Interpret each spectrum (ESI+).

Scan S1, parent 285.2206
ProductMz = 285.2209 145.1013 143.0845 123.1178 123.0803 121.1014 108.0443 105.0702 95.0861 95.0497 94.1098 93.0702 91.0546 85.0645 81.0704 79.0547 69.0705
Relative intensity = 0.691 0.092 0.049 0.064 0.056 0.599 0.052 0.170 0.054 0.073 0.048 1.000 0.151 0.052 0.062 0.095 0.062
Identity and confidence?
The ion is C20H29O+. Likely class: Prenol lipids. (p = 0.99). tR 4.4 min.
Assigned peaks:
- m/z 285.2209 C20H29O+ (precursor)
- m/z 145.1013 C11H13+
- m/z 123.1178 C9H15+
- m/z 123.0803 C8H11O+
- m/z 121.1014 C9H13+
- m/z 105.0702 C8H9+
- m/z 95.0861 C7H11+
- m/z 95.0497 C6H7O+
- m/z 93.0702 C7H9+
- m/z 91.0546 C7H7+
- m/z 85.0645 C5H9O+
- m/z 81.0704 C6H9+
- m/z 79.0547 C6H7+
- m/z 69.0705 C5H9+

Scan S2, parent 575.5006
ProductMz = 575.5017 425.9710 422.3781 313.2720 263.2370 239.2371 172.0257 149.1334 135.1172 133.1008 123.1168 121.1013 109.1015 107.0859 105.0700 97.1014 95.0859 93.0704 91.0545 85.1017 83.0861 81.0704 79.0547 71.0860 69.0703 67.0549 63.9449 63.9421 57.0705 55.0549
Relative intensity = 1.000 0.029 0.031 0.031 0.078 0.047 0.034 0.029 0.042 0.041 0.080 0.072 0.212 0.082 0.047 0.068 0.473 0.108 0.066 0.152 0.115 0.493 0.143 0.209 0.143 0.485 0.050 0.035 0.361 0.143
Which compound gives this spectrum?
The ion is C37H67O4+. Likely class: Glycerolipids. (p = 1.00). tR 4.4 min.
Assigned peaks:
- m/z 575.5017 C37H67O4+ (precursor)
- m/z 263.2370 C18H31O+
- m/z 239.2371 C16H31O+
- m/z 149.1334 C11H17+
- m/z 135.1172 C10H15+
- m/z 133.1008 C10H13+
- m/z 123.1168 C9H15+
- m/z 121.1013 C9H13+
- m/z 109.1015 C8H13+
- m/z 107.0859 C8H11+
- m/z 105.0700 C8H9+
- m/z 97.1014 C7H13+
- m/z 95.0859 C7H11+
- m/z 93.0704 C7H9+
- m/z 91.0545 C7H7+
- m/z 85.1017 C6H13+
- m/z 83.0861 C6H11+
- m/z 81.0704 C6H9+
- m/z 79.0547 C6H7+
- m/z 71.0860 C5H11+
- m/z 69.0703 C5H9+
- m/z 67.0549 C5H7+
- m/z 57.0705 C4H9+
- m/z 55.0549 C4H7+

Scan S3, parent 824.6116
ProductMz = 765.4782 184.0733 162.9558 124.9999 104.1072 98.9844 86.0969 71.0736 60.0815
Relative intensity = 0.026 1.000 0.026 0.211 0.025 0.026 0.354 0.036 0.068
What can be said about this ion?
The ion is C47H87NO8P+. Likely class: Glycerophospholipids. (p = 0.99). tR 4.5 min.
Assigned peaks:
- m/z 184.0733 C5H15NO4P+
- m/z 124.9999 C2H6O4P+
- m/z 86.0969 C5H12N+
- m/z 60.0815 C3H10N+

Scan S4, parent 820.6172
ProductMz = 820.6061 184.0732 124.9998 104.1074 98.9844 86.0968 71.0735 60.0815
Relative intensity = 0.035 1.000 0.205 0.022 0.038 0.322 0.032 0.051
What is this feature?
[M+H]+ of PC O-40:6, C48H86NO7P (rule-based lipid annotation). tR 4.6 min.
Assigned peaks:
- m/z 184.0732 C5H15NO4P+
- m/z 124.9998 C2H6O4P+
- m/z 86.0968 C5H12N+
- m/z 60.0815 C3H10N+

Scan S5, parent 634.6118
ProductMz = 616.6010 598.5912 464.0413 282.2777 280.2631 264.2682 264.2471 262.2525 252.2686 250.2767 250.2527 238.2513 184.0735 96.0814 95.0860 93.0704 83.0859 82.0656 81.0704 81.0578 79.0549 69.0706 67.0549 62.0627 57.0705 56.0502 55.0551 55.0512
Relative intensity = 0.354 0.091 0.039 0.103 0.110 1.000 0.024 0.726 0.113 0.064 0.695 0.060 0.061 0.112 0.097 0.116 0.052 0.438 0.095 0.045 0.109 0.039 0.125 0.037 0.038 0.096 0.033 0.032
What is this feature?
Lipid: Cer 41:2;O2 (C41H79NO3, [M+H]+). tR 4.8 min.
Assigned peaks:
- m/z 598.5912 C41H76NO+ (loss of 2 H2O)
- m/z 280.2631 C18H34NO+
- m/z 264.2682 C18H34N+
- m/z 262.2525 C18H32N+
- m/z 252.2686 C17H34N+
- m/z 250.2527 C17H32N+
- m/z 96.0814 C6H10N+
- m/z 95.0860 C7H11+
- m/z 93.0704 C7H9+
- m/z 83.0859 C6H11+
- m/z 82.0656 C5H8N+
- m/z 81.0704 C6H9+
- m/z 79.0549 C6H7+
- m/z 67.0549 C5H7+
- m/z 56.0502 C3H6N+

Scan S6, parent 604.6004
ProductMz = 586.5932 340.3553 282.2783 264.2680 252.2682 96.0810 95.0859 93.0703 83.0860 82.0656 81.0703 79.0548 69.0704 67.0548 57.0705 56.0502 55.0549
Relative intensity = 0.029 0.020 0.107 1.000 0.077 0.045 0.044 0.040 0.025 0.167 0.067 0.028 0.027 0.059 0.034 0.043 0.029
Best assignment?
The ion is C40H78NO2+. Likely class: Sphingolipids. (p = 1.00). tR 4.9 min.
Assigned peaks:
- m/z 264.2680 C18H34N+
- m/z 252.2682 C17H34N+
- m/z 96.0810 C6H10N+
- m/z 95.0859 C7H11+
- m/z 93.0703 C7H9+
- m/z 82.0656 C5H8N+
- m/z 81.0703 C6H9+
- m/z 67.0548 C5H7+
- m/z 56.0502 C3H6N+

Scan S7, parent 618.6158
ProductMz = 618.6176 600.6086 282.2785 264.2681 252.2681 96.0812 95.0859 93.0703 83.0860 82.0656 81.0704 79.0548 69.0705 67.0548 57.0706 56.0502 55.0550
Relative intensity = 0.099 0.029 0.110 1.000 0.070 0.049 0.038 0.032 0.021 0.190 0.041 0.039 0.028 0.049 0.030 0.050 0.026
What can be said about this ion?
Cer 18:1;O2/23:0, C41H81NO3, [M+H-H2O]+; ceramide by its class-specific fragments. tR 5.2 min.
Assigned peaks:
- m/z 618.6176 C41H80NO2+ (precursor)
- m/z 282.2785 C18H36NO+
- m/z 264.2681 C18H34N+
- m/z 252.2681 C17H34N+
- m/z 96.0812 C6H10N+
- m/z 82.0656 C5H8N+
- m/z 81.0704 C6H9+
- m/z 67.0548 C5H7+
- m/z 56.0502 C3H6N+

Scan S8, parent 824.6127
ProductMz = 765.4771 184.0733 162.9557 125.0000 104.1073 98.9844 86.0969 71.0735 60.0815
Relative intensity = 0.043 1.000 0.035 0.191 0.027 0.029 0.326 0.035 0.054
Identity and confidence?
The ion is C47H87NO8P+. Likely class: Glycerophospholipids. (p = 0.99). tR 5.2 min.
Assigned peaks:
- m/z 184.0733 C5H15NO4P+
- m/z 125.0000 C2H6O4P+
- m/z 86.0969 C5H12N+
- m/z 60.0815 C3H10N+

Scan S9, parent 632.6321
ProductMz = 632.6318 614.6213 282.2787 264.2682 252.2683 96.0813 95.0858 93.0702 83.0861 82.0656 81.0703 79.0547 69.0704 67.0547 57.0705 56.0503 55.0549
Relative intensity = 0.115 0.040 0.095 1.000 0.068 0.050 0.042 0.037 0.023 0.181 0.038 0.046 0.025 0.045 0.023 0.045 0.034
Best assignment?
Lipid: Cer 18:1;O2/24:0 (C42H83NO3, [M+H-H2O]+). tR 5.4 min.
Assigned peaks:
- m/z 632.6318 C42H82NO2+ (precursor)
- m/z 282.2787 C18H36NO+
- m/z 264.2682 C18H34N+
- m/z 252.2683 C17H34N+
- m/z 96.0813 C6H10N+
- m/z 95.0858 C7H11+
- m/z 82.0656 C5H8N+
- m/z 79.0547 C6H7+
- m/z 67.0547 C5H7+
- m/z 56.0503 C3H6N+

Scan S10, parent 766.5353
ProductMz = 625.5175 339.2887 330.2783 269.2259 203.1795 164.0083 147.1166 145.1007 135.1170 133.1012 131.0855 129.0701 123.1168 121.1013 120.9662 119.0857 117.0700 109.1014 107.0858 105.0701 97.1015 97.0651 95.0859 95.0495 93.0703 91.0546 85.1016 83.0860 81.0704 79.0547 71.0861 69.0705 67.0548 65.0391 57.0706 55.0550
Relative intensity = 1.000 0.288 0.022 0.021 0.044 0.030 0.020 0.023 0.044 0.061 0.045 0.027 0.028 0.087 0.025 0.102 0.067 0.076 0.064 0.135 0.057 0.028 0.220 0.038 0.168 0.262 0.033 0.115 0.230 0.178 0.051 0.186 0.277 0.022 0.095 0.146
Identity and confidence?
phosphatidylethanolamine; PE 38:5; C43H76NO8P; [M+H]+. tR 5.5 min.
Assigned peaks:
- m/z 339.2887 C21H39O3+
- m/z 203.1795 C15H23+
- m/z 135.1170 C10H15+
- m/z 133.1012 C10H13+
- m/z 131.0855 C10H11+
- m/z 121.1013 C9H13+
- m/z 119.0857 C9H11+
- m/z 117.0700 C9H9+
- m/z 109.1014 C8H13+
- m/z 107.0858 C8H11+
- m/z 105.0701 C8H9+
- m/z 97.1015 C7H13+
- m/z 95.0859 C7H11+
- m/z 93.0703 C7H9+
- m/z 91.0546 C7H7+
- m/z 83.0860 C6H11+
- m/z 81.0704 C6H9+
- m/z 79.0547 C6H7+
- m/z 71.0861 C5H11+
- m/z 69.0705 C5H9+
- m/z 67.0548 C5H7+
- m/z 57.0706 C4H9+
- m/z 55.0550 C4H7+

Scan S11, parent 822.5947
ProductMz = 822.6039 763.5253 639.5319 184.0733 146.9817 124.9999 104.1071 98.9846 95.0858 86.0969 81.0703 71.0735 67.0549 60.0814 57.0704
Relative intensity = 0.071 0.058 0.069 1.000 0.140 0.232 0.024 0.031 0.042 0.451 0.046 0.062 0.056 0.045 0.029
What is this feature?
The ion is C45H86NNaO8P+. Likely class: Glycerophospholipids. This ion alone may not settle the call. (p = 0.96). tR 5.5 min.
Assigned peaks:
- m/z 822.6039 C45H86NNaO8P+ (precursor)
- m/z 763.5253 C42H77NaO8P+ (loss of C3H9N)
- m/z 146.9817 C2H5NaO4P+
- m/z 95.0858 C7H11+
- m/z 86.0969 C5H12N+
- m/z 81.0703 C6H9+
- m/z 67.0549 C5H7+
- m/z 60.0814 C3H10N+

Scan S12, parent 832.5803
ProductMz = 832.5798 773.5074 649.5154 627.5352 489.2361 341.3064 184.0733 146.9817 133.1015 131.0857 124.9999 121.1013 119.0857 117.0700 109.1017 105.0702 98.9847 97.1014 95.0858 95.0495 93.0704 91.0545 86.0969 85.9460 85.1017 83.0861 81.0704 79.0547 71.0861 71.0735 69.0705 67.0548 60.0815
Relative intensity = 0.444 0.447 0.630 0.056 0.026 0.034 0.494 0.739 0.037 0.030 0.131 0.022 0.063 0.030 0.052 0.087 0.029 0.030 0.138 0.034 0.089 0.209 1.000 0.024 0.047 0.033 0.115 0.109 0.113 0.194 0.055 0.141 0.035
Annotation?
Ion formula probably C46H84NNaO8P+. Likely class: Glycerophospholipids. (p = 0.57). tR 5.5 min.
Assigned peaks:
- m/z 832.5798 C46H84NNaO8P+ (precursor)
- m/z 773.5074 C43H75NaO8P+ (loss of C3H9N)
- m/z 146.9817 C2H5NaO4P+
- m/z 119.0857 C9H11+
- m/z 109.1017 C8H13+
- m/z 105.0702 C8H9+
- m/z 95.0858 C7H11+
- m/z 93.0704 C7H9+
- m/z 91.0545 C7H7+
- m/z 86.0969 C5H12N+
- m/z 85.1017 C6H13+
- m/z 81.0704 C6H9+
- m/z 79.0547 C6H7+
- m/z 71.0861 C5H11+
- m/z 69.0705 C5H9+
- m/z 67.0548 C5H7+

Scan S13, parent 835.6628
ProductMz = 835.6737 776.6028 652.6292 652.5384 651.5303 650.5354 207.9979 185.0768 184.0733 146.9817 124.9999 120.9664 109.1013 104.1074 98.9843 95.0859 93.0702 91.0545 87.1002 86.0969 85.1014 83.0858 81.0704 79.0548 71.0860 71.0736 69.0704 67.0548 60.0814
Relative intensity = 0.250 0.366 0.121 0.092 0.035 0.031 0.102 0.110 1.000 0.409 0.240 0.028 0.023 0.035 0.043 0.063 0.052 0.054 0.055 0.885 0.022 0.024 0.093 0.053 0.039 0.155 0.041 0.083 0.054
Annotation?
The ion is C47H93N2NaO6P+. Likely class: Sphingolipids. (p = 0.92). tR 5.6 min.
Assigned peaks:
- m/z 835.6737 C47H93N2NaO6P+ (precursor)
- m/z 207.9979 C3H8NNaO6P+
- m/z 146.9817 C2H5NaO4P+
- m/z 95.0859 C7H11+
- m/z 93.0702 C7H9+
- m/z 91.0545 C7H7+
- m/z 86.0969 C5H12N+
- m/z 81.0704 C6H9+
- m/z 79.0548 C6H7+
- m/z 69.0704 C5H9+
- m/z 67.0548 C5H7+
- m/z 60.0814 C3H10N+

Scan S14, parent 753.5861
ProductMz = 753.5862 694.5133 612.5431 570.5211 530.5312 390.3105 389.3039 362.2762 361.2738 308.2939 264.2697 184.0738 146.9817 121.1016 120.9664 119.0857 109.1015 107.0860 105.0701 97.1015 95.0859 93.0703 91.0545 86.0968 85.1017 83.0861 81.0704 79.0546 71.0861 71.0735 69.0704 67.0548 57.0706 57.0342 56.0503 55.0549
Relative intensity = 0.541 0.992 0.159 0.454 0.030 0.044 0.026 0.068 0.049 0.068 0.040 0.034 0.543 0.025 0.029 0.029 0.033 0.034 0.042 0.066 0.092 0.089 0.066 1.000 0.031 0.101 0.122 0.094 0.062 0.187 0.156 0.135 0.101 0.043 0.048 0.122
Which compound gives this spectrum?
The ion is C41H83N2NaO6P+. Likely class: Sphingolipids. (p = 0.99). tR 5.6 min.
Assigned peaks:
- m/z 753.5862 C41H83N2NaO6P+ (precursor)
- m/z 694.5133 C38H74NNaO6P+ (loss of C3H9N)
- m/z 570.5211 C36H69NNaO2+
- m/z 308.2939 C18H39NNaO+
- m/z 264.2697 C18H34N+
- m/z 146.9817 C2H5NaO4P+
- m/z 105.0701 C8H9+
- m/z 97.1015 C7H13+
- m/z 95.0859 C7H11+
- m/z 93.0703 C7H9+
- m/z 91.0545 C7H7+
- m/z 86.0968 C5H12N+
- m/z 83.0861 C6H11+
- m/z 81.0704 C6H9+
- m/z 79.0546 C6H7+
- m/z 71.0861 C5H11+
- m/z 69.0704 C5H9+
- m/z 67.0548 C5H7+
- m/z 57.0706 C4H9+
- m/z 57.0342 C3H5O+
- m/z 56.0503 C3H6N+
- m/z 55.0549 C4H7+

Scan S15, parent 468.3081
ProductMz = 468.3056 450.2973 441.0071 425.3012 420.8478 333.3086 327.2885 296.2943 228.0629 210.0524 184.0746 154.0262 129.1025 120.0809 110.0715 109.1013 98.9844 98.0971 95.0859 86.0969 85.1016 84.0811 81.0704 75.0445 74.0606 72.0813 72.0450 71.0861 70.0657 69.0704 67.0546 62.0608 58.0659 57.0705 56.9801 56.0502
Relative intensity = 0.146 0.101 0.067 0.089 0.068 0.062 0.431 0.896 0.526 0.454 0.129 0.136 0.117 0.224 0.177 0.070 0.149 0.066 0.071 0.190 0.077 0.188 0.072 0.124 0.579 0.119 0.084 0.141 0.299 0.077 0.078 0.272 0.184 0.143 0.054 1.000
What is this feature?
Level 4: C22H47NO7P+. tR 5.7 min.
Assigned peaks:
- m/z 468.3056 C22H47NO7P+ (precursor)
- m/z 450.2973 C22H45NO6P+ (loss of H2O)
- m/z 327.2885 C20H39O3+
- m/z 296.2943 C19H38NO+
- m/z 228.0629 C6H15NO6P+
- m/z 210.0524 C6H13NO5P+
- m/z 184.0746 C5H15NO4P+
- m/z 154.0262 C3H9NO4P+
- m/z 120.0809 C8H10N+
- m/z 109.1013 C8H13+
- m/z 98.9844 H4O4P+
- m/z 98.0971 C6H12N+
- m/z 95.0859 C7H11+
- m/z 86.0969 C5H12N+
- m/z 85.1016 C6H13+
- m/z 84.0811 C5H10N+
- m/z 81.0704 C6H9+
- m/z 75.0445 C3H7O2+
- m/z 74.0606 C3H8NO+
- m/z 72.0813 C4H10N+
- m/z 72.0450 C3H6NO+
- m/z 71.0861 C5H11+
- m/z 70.0657 C4H8N+
- m/z 69.0704 C5H9+
- m/z 67.0546 C5H7+
- m/z 62.0608 C2H8NO+
- m/z 58.0659 C3H8N+
- m/z 57.0705 C4H9+
- m/z 56.0502 C3H6N+

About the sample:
Species: Golden Syrian hamster
Instrument: Q Exactive Plus
Preparation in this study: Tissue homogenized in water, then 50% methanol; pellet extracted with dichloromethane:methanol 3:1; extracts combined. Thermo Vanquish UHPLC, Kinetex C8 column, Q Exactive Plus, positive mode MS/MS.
Material: liver
Health: infected with Leishmania donovani
Treatment: antibiotics
Method: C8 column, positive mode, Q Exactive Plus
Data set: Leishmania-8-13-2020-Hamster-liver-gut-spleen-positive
